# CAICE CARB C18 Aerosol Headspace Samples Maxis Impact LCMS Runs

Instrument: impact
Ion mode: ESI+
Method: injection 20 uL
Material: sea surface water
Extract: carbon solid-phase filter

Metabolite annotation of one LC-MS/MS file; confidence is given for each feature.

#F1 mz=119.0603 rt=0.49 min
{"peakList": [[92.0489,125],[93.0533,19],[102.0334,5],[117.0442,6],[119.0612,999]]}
Likely formula C7H6N2 ([M+H]+, ion C7H7N2+).
Chance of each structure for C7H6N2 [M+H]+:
- 7% 4-Aminobenzonitrile, N#Cc1ccc(N)cc1
- 4% 3-Aminobenzonitril, N#Cc1cccc(N)c1
- 89% not listed

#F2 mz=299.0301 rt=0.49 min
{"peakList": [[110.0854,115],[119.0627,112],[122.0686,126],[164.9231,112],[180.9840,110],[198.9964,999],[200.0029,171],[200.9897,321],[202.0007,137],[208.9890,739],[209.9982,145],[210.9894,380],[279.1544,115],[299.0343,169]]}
No confident match or formula.

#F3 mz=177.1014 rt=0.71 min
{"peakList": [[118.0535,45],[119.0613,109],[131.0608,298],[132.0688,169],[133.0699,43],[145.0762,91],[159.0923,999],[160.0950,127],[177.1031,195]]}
Main product ions: 159.0923 C10H11N2+, 131.0608 C8H7N2+, 119.0613 C7H7N2+. Likely formula C10H12N2O ([M+H]+, ion C10H13N2O+).
Chance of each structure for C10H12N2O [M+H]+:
- 45% 3-(1H-benzimidazol-2-yl)propan-1-ol, OCCCc1nc2ccccc2[nH]1
- 55% not listed

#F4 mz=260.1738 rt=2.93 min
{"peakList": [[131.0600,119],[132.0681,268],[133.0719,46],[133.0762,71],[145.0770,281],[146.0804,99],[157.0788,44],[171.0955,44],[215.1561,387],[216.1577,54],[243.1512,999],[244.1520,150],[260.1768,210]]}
Assigned ions: 243.1512 C15H19N2O+, 215.1561 C14H19N2+, 145.0770 C9H9N2+. Likely formula C15H21N3O ([M+H]+, ion C15H22N3O+).
Chance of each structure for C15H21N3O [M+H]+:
- 18% NC(=O)CCCCCCCc1nc2ccccc2[nH]1 (in silico)
- 82% not listed

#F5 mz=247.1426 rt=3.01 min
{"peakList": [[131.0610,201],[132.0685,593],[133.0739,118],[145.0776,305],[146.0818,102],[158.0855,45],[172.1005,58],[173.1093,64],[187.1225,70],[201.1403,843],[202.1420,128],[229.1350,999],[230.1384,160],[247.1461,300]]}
Composition C14H19N2O2+; not identified further. Likely class: Benzimidazoles.

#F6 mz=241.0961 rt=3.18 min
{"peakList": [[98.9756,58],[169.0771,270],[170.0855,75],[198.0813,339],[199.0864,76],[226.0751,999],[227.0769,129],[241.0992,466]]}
Likely formula C14H12N2O2 ([M+H]+, ion C14H13N2O2+).
Chance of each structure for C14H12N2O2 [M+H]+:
- 22% 2-(1H-benzimidazol-2-yl)-6-methoxyphenol, COc1cccc(-c2nc3ccccc3[nH]2)c1O
- 12% 4-(1H-benzimidazol-2-yl)-2-methoxyphenol, COc1cc(-c2nc3ccccc3[nH]2)ccc1O
- 66% not listed

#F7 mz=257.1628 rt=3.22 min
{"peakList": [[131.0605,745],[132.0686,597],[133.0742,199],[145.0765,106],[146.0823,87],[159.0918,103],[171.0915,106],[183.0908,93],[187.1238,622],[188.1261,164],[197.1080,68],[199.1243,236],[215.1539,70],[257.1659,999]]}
Likely formula C16H20N2O ([M+H]+, ion C16H21N2O+).

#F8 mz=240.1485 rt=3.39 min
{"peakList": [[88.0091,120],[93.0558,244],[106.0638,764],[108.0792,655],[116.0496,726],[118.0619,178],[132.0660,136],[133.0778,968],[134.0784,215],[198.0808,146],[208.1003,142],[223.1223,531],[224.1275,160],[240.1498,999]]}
[M+H]+ of C15H17N3. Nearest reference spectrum Ditolylguanidine, Cc1ccccc1N=C(N)Nc1ccccc1C; the fit is partial, so an isomer is as likely.

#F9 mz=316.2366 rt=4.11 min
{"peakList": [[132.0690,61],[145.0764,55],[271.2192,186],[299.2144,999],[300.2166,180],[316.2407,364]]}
Likely formula C19H29N3O ([M+H]+, ion C19H30N3O+).
Chance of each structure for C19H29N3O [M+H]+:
- 21% NC(=O)CCCCCCCCCCCc1nc2ccccc2[nH]1 (in silico)
- 79% not listed

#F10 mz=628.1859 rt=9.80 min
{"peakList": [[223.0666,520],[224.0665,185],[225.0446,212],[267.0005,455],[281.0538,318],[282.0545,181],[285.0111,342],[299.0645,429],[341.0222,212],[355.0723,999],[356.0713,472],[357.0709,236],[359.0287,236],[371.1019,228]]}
Precursor ion composition C27H34NO16+; no structure assigned.
